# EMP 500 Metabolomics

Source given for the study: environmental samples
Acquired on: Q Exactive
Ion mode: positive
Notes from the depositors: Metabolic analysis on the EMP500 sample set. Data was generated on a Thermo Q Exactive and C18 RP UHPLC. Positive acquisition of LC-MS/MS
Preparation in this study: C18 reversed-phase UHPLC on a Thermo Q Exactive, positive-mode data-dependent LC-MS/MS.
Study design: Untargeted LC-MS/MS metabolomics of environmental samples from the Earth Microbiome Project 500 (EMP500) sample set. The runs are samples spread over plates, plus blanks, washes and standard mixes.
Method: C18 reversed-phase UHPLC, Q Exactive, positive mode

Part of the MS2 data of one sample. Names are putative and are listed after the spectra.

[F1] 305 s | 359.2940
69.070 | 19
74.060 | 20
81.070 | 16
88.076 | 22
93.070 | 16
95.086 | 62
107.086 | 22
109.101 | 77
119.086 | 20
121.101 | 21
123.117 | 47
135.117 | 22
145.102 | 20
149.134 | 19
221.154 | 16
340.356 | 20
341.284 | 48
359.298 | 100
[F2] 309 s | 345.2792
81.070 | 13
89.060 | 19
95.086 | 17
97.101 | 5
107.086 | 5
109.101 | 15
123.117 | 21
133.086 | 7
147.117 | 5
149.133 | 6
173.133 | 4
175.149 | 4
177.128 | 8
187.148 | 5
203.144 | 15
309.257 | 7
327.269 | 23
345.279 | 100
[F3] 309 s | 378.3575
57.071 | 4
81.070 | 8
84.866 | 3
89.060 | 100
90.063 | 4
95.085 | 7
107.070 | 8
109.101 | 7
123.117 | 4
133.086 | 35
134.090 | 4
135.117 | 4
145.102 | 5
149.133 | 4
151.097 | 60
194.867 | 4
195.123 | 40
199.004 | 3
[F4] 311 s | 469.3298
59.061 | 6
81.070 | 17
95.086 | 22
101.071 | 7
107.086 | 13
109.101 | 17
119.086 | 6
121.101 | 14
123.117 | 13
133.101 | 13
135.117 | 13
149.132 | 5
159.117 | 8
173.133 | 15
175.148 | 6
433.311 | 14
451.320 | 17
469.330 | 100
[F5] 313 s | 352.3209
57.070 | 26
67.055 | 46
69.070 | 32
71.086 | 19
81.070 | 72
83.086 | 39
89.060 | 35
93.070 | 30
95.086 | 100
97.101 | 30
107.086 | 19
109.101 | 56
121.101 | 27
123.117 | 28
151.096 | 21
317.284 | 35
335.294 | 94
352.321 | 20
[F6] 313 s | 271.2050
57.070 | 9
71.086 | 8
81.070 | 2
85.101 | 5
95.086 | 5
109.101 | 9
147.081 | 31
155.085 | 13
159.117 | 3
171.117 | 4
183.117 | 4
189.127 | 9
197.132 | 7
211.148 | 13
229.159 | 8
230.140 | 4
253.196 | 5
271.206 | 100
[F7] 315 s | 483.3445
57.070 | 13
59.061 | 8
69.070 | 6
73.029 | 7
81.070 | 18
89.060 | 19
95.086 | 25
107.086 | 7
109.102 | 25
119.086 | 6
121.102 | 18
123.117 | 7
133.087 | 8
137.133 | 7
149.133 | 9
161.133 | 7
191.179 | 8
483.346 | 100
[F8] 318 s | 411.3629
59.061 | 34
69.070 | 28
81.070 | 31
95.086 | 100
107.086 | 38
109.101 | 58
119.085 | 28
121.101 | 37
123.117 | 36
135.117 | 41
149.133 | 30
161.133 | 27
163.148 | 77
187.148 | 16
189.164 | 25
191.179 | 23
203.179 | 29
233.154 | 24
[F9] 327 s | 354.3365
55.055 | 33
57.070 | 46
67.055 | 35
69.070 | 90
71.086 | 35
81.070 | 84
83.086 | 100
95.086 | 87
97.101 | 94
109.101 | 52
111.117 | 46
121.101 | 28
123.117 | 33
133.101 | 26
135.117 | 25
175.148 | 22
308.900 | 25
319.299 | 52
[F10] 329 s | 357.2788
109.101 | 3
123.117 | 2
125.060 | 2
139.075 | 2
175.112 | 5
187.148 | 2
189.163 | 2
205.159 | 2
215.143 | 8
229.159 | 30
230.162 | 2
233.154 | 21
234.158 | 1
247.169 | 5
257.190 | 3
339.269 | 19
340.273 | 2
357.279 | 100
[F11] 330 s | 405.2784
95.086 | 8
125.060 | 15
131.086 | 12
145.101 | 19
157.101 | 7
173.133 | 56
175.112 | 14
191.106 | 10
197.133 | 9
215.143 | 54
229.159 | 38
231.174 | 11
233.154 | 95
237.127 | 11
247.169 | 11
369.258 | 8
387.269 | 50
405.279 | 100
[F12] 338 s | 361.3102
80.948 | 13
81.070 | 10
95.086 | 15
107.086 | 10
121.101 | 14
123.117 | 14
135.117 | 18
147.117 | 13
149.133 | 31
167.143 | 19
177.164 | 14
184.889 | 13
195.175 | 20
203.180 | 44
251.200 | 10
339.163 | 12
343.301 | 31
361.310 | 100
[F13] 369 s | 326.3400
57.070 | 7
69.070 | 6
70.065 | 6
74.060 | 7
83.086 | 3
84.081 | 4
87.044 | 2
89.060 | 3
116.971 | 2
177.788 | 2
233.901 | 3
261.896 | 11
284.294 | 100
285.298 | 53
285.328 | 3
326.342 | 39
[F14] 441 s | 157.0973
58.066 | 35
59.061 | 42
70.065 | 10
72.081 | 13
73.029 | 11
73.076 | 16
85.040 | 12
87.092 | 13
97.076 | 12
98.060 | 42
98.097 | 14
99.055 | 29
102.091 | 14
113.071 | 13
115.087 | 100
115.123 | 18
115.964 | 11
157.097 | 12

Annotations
F1 (359.2940): Ion formula C24H39O2+; adduct and structure open.
Annotated peaks: 69.070 C5H9+; 81.070 C6H9+; 93.070 C7H9+; 95.086 C7H11+; 107.086 C8H11+; 109.101 C8H13+; 119.086 C9H11+; 121.101 C9H13+; 123.117 C9H15+; 135.117 C10H15+; 145.102 C11H13+; 149.134 C11H17+; 221.154 C14H21O2+ (loss of C10H18); 341.284 C24H37O+ (loss of H2O); 359.298 C24H39O2+ (precursor)
F2 (345.2792): Ion formula C23H37O2+; adduct and structure open.
Possible structures for C23H36O2 [M+H]+ (probability): 0.07 C#CC1(O)CC2CCC3C4CCC(CC)C4(C)CCC3C2(C)CC1O; 0.07 Dimepregnen, CC(=O)C1C(C)CC2C3CC(C)C4=CC(O)CCC4(C)C3CCC21C; 0.03 CCC1CCC2C3CCC4CC(=O)C(C(C)=O)CC4(C)C3CCC12C; 0.83 something else
Annotated peaks: 81.070 C6H9+; 95.086 C7H11+; 97.101 C7H13+; 107.086 C8H11+; 109.101 C8H13+; 123.117 C9H15+; 147.117 C11H15+ (loss of C12H22O2); 149.133 C11H17+ (loss of C12H20O2); 173.133 C13H17+ (loss of C10H20O2); 175.149 C13H19+ (loss of C10H18O2); 177.128 C12H17O+ (loss of C11H20O); 187.148 C14H19+ (loss of C9H18O2); 203.144 C14H19O+ (loss of C9H18O); 309.257 C23H33+ (loss of 2 H2O); 327.269 C23H35O+ (loss of H2O); 345.279 C23H37O2+ (precursor)
F3 (378.3575): Ion C21H48NO4+, likely [M+NH4]+ of C21H44O4; structure open.
Possible structures for C21H44O4 [M+NH4]+ (probability): 0.48 2-[2-(2-pentadecoxyethoxy)ethoxy]ethanol, CCCCCCCCCCCCCCCOCCOCCOCCO; 0.52 something else
Annotated peaks: 57.071 C4H9+; 81.070 C6H9+; 95.085 C7H11+; 107.070 C4H11O3+; 109.101 C8H13+; 151.097 C6H15O4+
F4 (469.3298): Ion C30H45O4+, likely [M+H]+ of C30H44O4; structure open. Class: Prenol lipids.
Annotated peaks: 81.070 C6H9+; 95.086 C7H11+; 107.086 C8H11+; 109.101 C8H13+; 119.086 C9H11+; 121.101 C9H13+; 123.117 C9H15+; 133.101 C10H13+; 135.117 C10H15+; 149.132 C11H17+; 159.117 C12H15+; 173.133 C13H17+; 175.148 C13H19+; 433.311 C30H41O2+ (loss of 2 H2O); 451.320 C30H43O3+ (loss of H2O); 469.330 C30H45O4+ (precursor)
F5 (352.3209): Ion formula C22H42NO2+; adduct and structure open. Class: Fatty Acyls.
Annotated peaks: 57.070 C4H9+; 67.055 C5H7+; 69.070 C5H9+; 71.086 C5H11+; 81.070 C6H9+; 83.086 C6H11+; 93.070 C7H9+; 95.086 C7H11+; 97.101 C7H13+; 107.086 C8H11+; 109.101 C8H13+; 121.101 C9H13+; 123.117 C9H15+; 317.284 C22H37O+ (loss of H2O + NH3); 335.294 C22H39O2+ (loss of NH3); 352.321 C22H42NO2+ (precursor)
F6 (271.2050): Ion C19H27O+, likely [M+H]+ of C19H26O; structure open.
Possible structures for C19H26O [M+H]+ (probability): 0.18 CC(C)c1ccc2c(c1)C(=O)CC1C(C)CCCC21C (in silico); 0.05 1,1,4a-trimethyl-7-propan-2-yl-3,4-dihydro-2H-fluoren-9-ol, CC(C)c1ccc2c(c1)C(O)=C1C(C)(C)CCCC12C; 0.77 something else
Annotated peaks: 57.070 C4H9+; 71.086 C5H11+; 81.070 C6H9+ (loss of C13H18O); 85.101 C6H13+ (loss of C13H14O); 95.086 C7H11+ (loss of C12H16O); 109.101 C8H13+ (loss of C11H14O); 147.081 C10H11O+ (loss of C9H16); 155.085 C12H11+ (loss of C7H16O); 159.117 C12H15+ (loss of C7H12O); 171.117 C13H15+ (loss of C6H12O); 183.117 C14H15+ (loss of C5H12O); 189.127 C13H17O+ (loss of C6H10); 197.132 C15H17+ (loss of C4H10O); 211.148 C16H19+ (loss of C3H8O); 229.159 C16H21O+ (loss of C3H6); 253.196 C19H25+ (loss of H2O); 271.206 C19H27O+ (precursor)
F7 (483.3445): Ion formula C29H48NaO4+; adduct and structure open. Another ion of the same compound would help confirm this.
Annotated peaks: 57.070 C4H9+; 69.070 C5H9+; 73.029 C3H5O2+; 81.070 C6H9+; 95.086 C7H11+; 107.086 C8H11+; 109.102 C8H13+; 119.086 C9H11+; 121.102 C9H13+; 123.117 C9H15+; 137.133 C10H17+; 149.133 C11H17+; 161.133 C12H17+; 191.179 C14H23+; 483.346 C29H48NaO4+ (precursor)
F8 (411.3629): Ion formula C29H47O+; adduct and structure open. Class: Prenol lipids.
Annotated peaks: 69.070 C5H9+; 81.070 C6H9+; 95.086 C7H11+; 107.086 C8H11+; 109.101 C8H13+; 119.085 C9H11+; 121.101 C9H13+; 123.117 C9H15+; 135.117 C10H15+; 149.133 C11H17+; 161.133 C12H17+; 163.148 C12H19+; 187.148 C14H19+; 189.164 C14H21+; 191.179 C14H23+; 203.179 C15H23+
F9 (354.3365): Ion formula C22H44NO2+; adduct and structure open.
Annotated peaks: 55.055 C4H7+; 57.070 C4H9+; 67.055 C5H7+; 69.070 C5H9+; 71.086 C5H11+; 81.070 C6H9+; 83.086 C6H11+; 95.086 C7H11+; 97.101 C7H13+; 109.101 C8H13+; 111.117 C8H15+; 121.101 C9H13+; 123.117 C9H15+; 133.101 C10H13+; 135.117 C10H15+; 175.148 C13H19+ (loss of C9H25NO2); 319.299 C22H39O+ (loss of H2O + NH3)
F10 (357.2788): Ion formula C24H37O2+; adduct and structure open.
Annotated peaks: 109.101 C8H13+; 123.117 C9H15+; 125.060 C7H9O2+; 139.075 C8H11O2+; 175.112 C12H15O+ (loss of C12H22O); 187.148 C14H19+ (loss of C10H18O2); 189.163 C14H21+ (loss of C10H16O2); 205.159 C14H21O+ (loss of C10H16O); 215.143 C15H19O+ (loss of C9H18O); 229.159 C16H21O+ (loss of C8H16O); 233.154 C15H21O2+ (loss of C9H16); 247.169 C16H23O2+ (loss of C8H14); 257.190 C18H25O+ (loss of C6H12O); 339.269 C24H35O+ (loss of H2O); 357.279 C24H37O2+ (precursor)
F11 (405.2784): Tentative composition C28H37O2+.
Annotated peaks: 95.086 C7H11+; 125.060 C7H9O2+; 131.086 C10H11+; 145.101 C11H13+; 157.101 C12H13+; 173.133 C13H17+; 175.112 C12H15O+; 191.106 C12H15O2+; 197.133 C15H17+; 215.143 C15H19O+ (loss of C13H18O); 229.159 C16H21O+ (loss of C12H16O); 231.174 C16H23O+ (loss of C12H14O); 233.154 C15H21O2+ (loss of C13H16); 237.127 C17H17O+ (loss of C11H20O); 247.169 C16H23O2+ (loss of C12H14); 369.258 C28H33+ (loss of 2 H2O); 387.269 C28H35O+ (loss of H2O); 405.279 C28H37O2+ (precursor)
F12 (361.3102): Ion formula C24H41O2+; adduct and structure open.
Annotated peaks: 81.070 C6H9+; 95.086 C7H11+; 107.086 C8H11+; 121.101 C9H13+; 123.117 C9H15+; 135.117 C10H15+; 147.117 C11H15+; 149.133 C11H17+; 167.143 C11H19O+ (loss of C13H22O); 177.164 C13H21+ (loss of C11H20O2); 195.175 C13H23O+ (loss of C11H18O); 203.180 C15H23+ (loss of C9H18O2); 251.200 C16H27O2+ (loss of C8H14); 343.301 C24H39O+ (loss of H2O); 361.310 C24H41O2+ (precursor)
F13 (326.3400): Ion formula C21H44NO+; adduct and structure open.
Annotated peaks: 57.070 C4H9+; 69.070 C5H9+; 70.065 C4H8N+; 74.060 C3H8NO+; 284.294 C18H38NO+ (loss of C3H6); 326.342 C21H44NO+ (precursor)
F14 (157.0973): Ion formula C7H13N2O2+; adduct and structure open.
Annotated peaks: 58.066 C3H8N+ (loss of C4H5NO2); 59.061 C2H7N2+ (loss of C5H6O2); 70.065 C4H8N+ (loss of C3H5NO2); 72.081 C4H10N+ (loss of C3H3NO2); 73.029 C3H5O2+ (loss of C4H8N2); 73.076 C3H9N2+ (loss of C4H4O2); 85.040 C3H5N2O+ (loss of C4H8O); 87.092 C4H11N2+ (loss of C3H2O2); 97.076 C5H9N2+ (loss of C2H4O2); 98.060 C5H8NO+ (loss of C2H5NO); 98.097 C6H12N+ (loss of CHNO2); 99.055 C4H7N2O+ (loss of C3H6O); 102.091 C5H12NO+ (loss of C2HNO); 113.071 C5H9N2O+ (loss of C2H4O); 115.087 C5H11N2O+ (loss of C2H2O); 157.097 C7H13N2O2+ (precursor)
